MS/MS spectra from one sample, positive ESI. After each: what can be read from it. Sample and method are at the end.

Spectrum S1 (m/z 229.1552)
116.0706	100% C5H10NO2+
86.0965	59% C5H12N+
229.1553	26% precursor
70.0655	18% C4H8N+
184.0969	12% C9H14NO3+ (C2H7N lost)
137.0597	11% C8H9O2+ (C3H12N2O lost)
109.0648	9% C7H9O+
107.0492	8% C7H7O+
135.0440	8%
183.1131	8% C9H15N2O2+ (C2H6O lost)
141.1021	7% C7H13N2O+ (C4H8O2 lost)
155.1178	6% C8H15N2O+ (C3H6O2 lost)
81.0700	6% C6H9+
131.0492	6%
76.0395	6% C2H6NO2+
56.9653	6%
212.0916	6%
79.0544	6% C6H7+
Interpretation: C11H21N2O3+; most likely C11H20N2O3 as [M+H]+. No structure assigned. Class: Carboxylic acids and derivatives. Estimated probability 0.99. Eluted at 1.3 min.
Chance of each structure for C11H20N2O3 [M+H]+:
Leucylproline, CC(C)CC(N)C(=O)N1CCCC1C(=O)O: 0.08
H-Ile-Pro-OH, CCC(C)C(N)C(=O)N1CCCC1C(=O)O: 0.07
none of these: 0.85

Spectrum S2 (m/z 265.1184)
130.0499	100% C5H8NO3+ from *C(CCC(N)=O)C(=O)O
84.0445	19% C4H6NO+
136.0758	15% C8H10NO+ from *NC(=O)Cc1ccccc1
91.0543	15% C7H7+ benzyl/tropylium
129.0659	11% C5H9N2O2+
147.0764	10% C5H11N2O3+ from *NC(CCC(N)=O)C(=O)O
151.0389	6%
83.0605	5% C4H7N2+
101.0710	3% C4H9N2O+
Interpretation: C13H16N2O4, seen as [M+H]+. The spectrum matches Phenylacetylglutamine, NC(=O)CCC(NC(=O)Cc1ccccc1)C(=O)O (MSI level 2). Belongs to Organic acids and derivatives / Carboxylic acids and derivatives. Eluted at 1.3 min.

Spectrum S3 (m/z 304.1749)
304.1748	100% precursor
85.0285	75% C4H5O2+
125.0597	59% C7H9O2+
143.0703	39% C7H11O3+
227.0916	24% C11H15O5+ (C3H11NO lost)
60.0813	22% C3H10N+
245.1018	18% C11H17O6+ (C3H9N lost)
161.0809	16% C7H13O4+
244.0273	15%
115.0753	11% C6H11O2+
97.0648	7% C6H9O+
286.0374	6%
144.1019	5% C7H14NO2+
69.0702	5% C5H9+
268.0271	4%
202.0169	3%
Interpretation: Level 3: CAR 7:1;O2 | C14H25NO6 | [M+H]+. Eluted at 1.2 min.

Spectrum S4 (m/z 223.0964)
131.0491	100% C9H7O+ (C3H8O3 lost)
163.0754	84% C10H11O2+ (C2H4O2 lost)
137.0597	28% C8H9O2+ (C4H6O2 lost)
205.0856	9% C12H13O3+ (H2O lost)
103.0542	8% C8H7+
145.0648	8% C10H9O+ (C2H6O3 lost)
161.0598	6% C10H9O2+ (C2H6O2 lost)
117.0698	6% C9H9+
106.0369	5%
132.0524	5%
223.0949	5% precursor
105.0335	4% C7H5O+
177.0905	4% C11H13O2+ (CH2O2 lost)
164.0789	4%
150.0550	4%
99.0441	3%
Interpretation: The ion is C12H15O4+. Class: Phenols. Estimated probability 1.00. Eluted at 1.6 min.

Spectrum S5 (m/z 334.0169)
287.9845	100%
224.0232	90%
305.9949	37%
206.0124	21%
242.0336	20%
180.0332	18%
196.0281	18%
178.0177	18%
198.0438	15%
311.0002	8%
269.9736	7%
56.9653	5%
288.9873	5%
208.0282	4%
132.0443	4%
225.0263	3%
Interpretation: Unassigned. Eluted at 1.4 min.

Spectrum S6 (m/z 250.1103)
137.0597	100% C8H9O2+
233.0842	63% C10H17O4S+ (NH3 lost)
155.0703	39% C8H11O3+ (C2H9NOS lost)
173.0809	36% C8H13O4+ (C2H7NS lost)
109.0648	14% C7H9O+
132.0444	12%
250.1095	10% precursor
127.0753	7% C7H11O2+
81.0700	5% C6H9+
61.0111	3%
118.0321	3%
Interpretation: C10H20NO4S+; most likely C10H16O4S as [M+NH4]+. No structure assigned. Estimated probability 0.91. Eluted at 1.4 min.

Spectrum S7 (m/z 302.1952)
85.0285	100% C4H5O2+
302.1955	59% precursor
95.0855	36% C7H11+
81.0701	25% C6H9+
123.0804	19% C8H11O+
141.0910	13% C8H13O2+
225.1122	12% C12H17O4+ (C3H11NO lost)
243.1227	10% C12H19O5+ (C3H9N lost)
60.0812	9% C3H10N+
144.1019	4% C7H14NO2+
130.0862	3%
Interpretation: Lipid: CAR 8:1;O (C15H27NO5, [M+H]+). Eluted at 1.6 min.

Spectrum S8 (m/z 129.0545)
69.0338	100% C4H5O+ (C2H4O2 lost)
55.0547	47% C4H7+ (C2H2O3 lost)
83.0493	36% C5H7O+ (CH2O2 lost)
111.0441	29% C6H7O2+ (H2O lost)
129.0546	19% precursor
87.0441	5% C4H7O2+ (C2H2O lost)
84.0446	3%
Interpretation: The ion is C6H9O3+. May be an in-source fragment. Estimated probability 1.00. Eluted at 1.1 min.

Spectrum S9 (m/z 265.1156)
265.1157	100% precursor
248.0892	19% C11H15NNaO4+ (NH3 lost)
169.0584	14% C5H10N2NaO3+ (C6H8O lost)
152.0319	14% C5H7NNaO3+
151.0479	11% C5H8N2NaO2+
130.0499	6%
123.0528	4% C4H8N2NaO+
220.0945	2% C10H15NNaO3+ (CH3NO lost)
247.1052	1% C11H16N2NaO3+ (H2O lost)
124.0368	1% C4H7NNaO2+
84.0445	1%
136.0758	1%
91.0542	1%
249.0928	1%
129.0656	1%
147.0764	1%
198.0506	1%
Interpretation: Level 3: related to the [M+Na]+ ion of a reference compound, CCCC(=O)NC(CCC(N)=O)C(=O)O, with +C2H2 (+26.0157 Da). Formula C11H18N2O4, [M+Na]+. Probably C2H2 more (two carbons and a double bond); the site is not known. Eluted at 1.6 min.

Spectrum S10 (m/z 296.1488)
85.0286	100% C4H5O2+
296.1488	43% precursor
60.0812	13% C3H10N+
107.0492	10% C7H7O+
237.0759	10% C12H13O5+ (C3H9N lost)
144.1019	3%
Interpretation: The ion is C15H22NO5+. Class: Fatty Acyls. Estimated probability 1.00. Eluted at 1.2 min.
Chance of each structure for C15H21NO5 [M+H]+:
4-hydroxyphenylacetoylcarnitine, C[N+](C)(C)CC(CC(=O)[O-])OC(=O)Cc1ccc(O)cc1: 0.28
C[N+](C)(C)CC(CC(=O)[O-])OC(=O)Cc1cccc(O)c1 (in silico): 0.03
none of these: 0.69

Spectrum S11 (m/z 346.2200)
346.2227	100% precursor
85.0285	79% C4H5O2+
107.0856	22% C8H11+
149.0961	19% C10H13O+
60.0812	17% C3H10N+
201.1233	17%
121.1012	16% C9H13+
167.1067	12% C10H15O2+
93.0699	8% C7H9+
144.1019	7% C7H14NO2+
79.0544	7% C6H7+
97.0648	6% C6H9O+
71.0494	6% C4H7O+
57.0340	6% C3H5O+
211.0964	4%
157.0496	4% C7H9O4+
81.0701	4% C6H9+
125.0596	4% C7H9O2+
Interpretation: C17H32NO6+; most likely C17H31NO6 as [M+H]+. No structure assigned. Class: Fatty Acyls. Estimated probability 0.91. Eluted at 1.6 min.

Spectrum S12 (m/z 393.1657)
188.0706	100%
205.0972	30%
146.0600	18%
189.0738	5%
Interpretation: No confident match or formula. Eluted at 1.1 min.

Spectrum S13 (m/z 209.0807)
149.0598	100% C9H9O2+ (C2H4O2 lost)
131.0492	36% C9H7O+ (C2H6O3 lost)
123.0441	20% C7H7O2+ (C4H6O2 lost)
147.0440	9% C9H7O2+ (C2H6O2 lost)
84.9598	8%
163.0753	7% C10H11O2+ (CH2O2 lost)
191.0700	7% C11H11O3+ (H2O lost)
103.0542	5% C8H7+
151.0392	4% C8H7O3+ (C3H6O lost)
145.0649	4%
150.0632	3%
143.9970	3%
Interpretation: The ion is C11H13O4+. Estimated probability 1.00. Eluted at 1.2 min.

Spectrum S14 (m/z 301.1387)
137.0598	100% C8H9O2+
172.0969	94% C8H14NO3+
130.0499	93% C5H8NO3+
84.0445	85% C4H6NO+
129.0659	56% C5H9N2O2+
154.0863	48% C8H12NO2+
127.0754	43% C7H11O2+
109.0648	42% C7H9O+
147.0765	32% C5H11N2O3+
81.0701	30% C6H9+
155.0703	24% C8H11O3+
101.0710	23% C4H9N2O+
265.1181	23% C13H17N2O4+ (2 H2O lost)
83.0606	20% C4H7N2+
238.1073	19% C12H16NO4+ (CH5NO2 lost)
102.0550	17% C4H8NO2+
85.0286	13% C4H5O2+
283.1285	13% C13H19N2O5+ (H2O lost)
Interpretation: The ion is C13H21N2O6+. Class: Carboxylic acids and derivatives. Estimated probability 1.00. Eluted at 1.1 min.

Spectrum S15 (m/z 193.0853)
133.0647	100% C9H9O+ (C2H4O2 lost)
146.0600	29%
107.0491	14% C7H7O+ (C4H6O2 lost)
147.0803	13% C10H11O+ (CH2O2 lost)
175.0753	10% C11H11O2+ (H2O lost)
147.0632	6%
105.0699	5% C8H9+ (C3H4O3 lost)
134.0680	4%
Interpretation: The ion is C11H13O3+. Estimated probability 1.00. Eluted at 1.7 min.

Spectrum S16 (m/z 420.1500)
209.0809	100% C11H13O4+
149.0598	69% C9H9O2+
191.0702	25% C11H11O3+
123.0440	7% C7H7O2+
147.0441	5% C9H7O2+
210.0842	5%
227.0914	5% C11H15O5+
131.0491	4% C9H7O+
85.0285	3%
Interpretation: C17H26NO11+; most likely C17H22O11 as [M+NH4]+. No structure assigned. Estimated probability 0.95. Eluted at 1.2 min.
Chance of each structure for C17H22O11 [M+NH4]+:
O=C(CCC(O)Cc1ccc(O)c(O)c1)OC1OC(C(=O)O)C(O)C(O)C1O: 0.18
O=C(CCC(O)Cc1cc(O)cc(O)c1)OC1OC(C(=O)O)C(O)C(O)C1O: 0.04
none of these: 0.78

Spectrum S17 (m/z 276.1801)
85.0285	100% C4H5O2+
276.1802	75% precursor
60.0813	14% C3H10N+
145.0495	13% C6H9O4+
217.1073	10% C10H17O5+ (C3H9N lost)
115.0754	9% C6H11O2+
103.0389	8% C4H7O3+
69.0702	8% C5H9+
128.0706	8% C6H10NO2+
199.0965	4% C10H15O4+ (C3H11NO lost)
144.1019	4%
97.0648	4%
Interpretation: [M+H]+ of CAR 6:0;O, C13H25NO5 (rule-based lipid annotation). Eluted at 1.3 min.

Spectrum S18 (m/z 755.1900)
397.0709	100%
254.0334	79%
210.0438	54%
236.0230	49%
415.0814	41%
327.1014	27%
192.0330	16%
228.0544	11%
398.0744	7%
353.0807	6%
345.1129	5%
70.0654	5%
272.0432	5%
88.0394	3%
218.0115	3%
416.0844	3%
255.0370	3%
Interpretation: Unknown. Eluted at 1.6 min.

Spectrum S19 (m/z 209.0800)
149.0599	100% C9H9O2+ (C2H4O2 lost)
131.0492	40% C9H7O+ (C2H6O3 lost)
123.0441	21% C7H7O2+ (C4H6O2 lost)
147.0442	9% C9H7O2+ (C2H6O2 lost)
191.0697	6% C11H11O3+ (H2O lost)
103.0542	5% C8H7+
163.0753	4%
145.0649	3%
150.0634	3%
Interpretation: The ion is C11H13O4+. Estimated probability 1.00. Eluted at 1.4 min.

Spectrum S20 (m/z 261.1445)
86.0965	100% C5H12N+
132.1019	71% C6H14NO2+
84.0446	35% C4H6NO+
198.1125	17% C10H16NO3+ (CH5NO2 lost)
130.0499	16% C5H8NO3+
261.1452	15% precursor
244.1179	14% C11H18NO5+ (NH3 lost)
84.0809	7%
130.0863	5%
202.1436	5%
156.9946	4%
142.0499	3% C6H8NO3+
86.0603	3% C4H8NO+
Interpretation: gamma-Glutamylleucine, C11H20N2O5, [M+H]+, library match (level 2). SMILES CC(C)CC(N=C(O)CCC(N)C(=O)O)C(=O)O A positional isomer or stereoisomer could give the same spectrum. (Organic acids and derivatives > Carboxylic acids and derivatives). Eluted at 1.2 min.

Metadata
Species: Homo sapiens
Acquired on: Q Exactive
Extract: methanol
Clinical group: healthy
Method: C18 positive ESI, Q Exactive
Material: urine
Data set: Amerindians UrbanizationGradient
MassIVE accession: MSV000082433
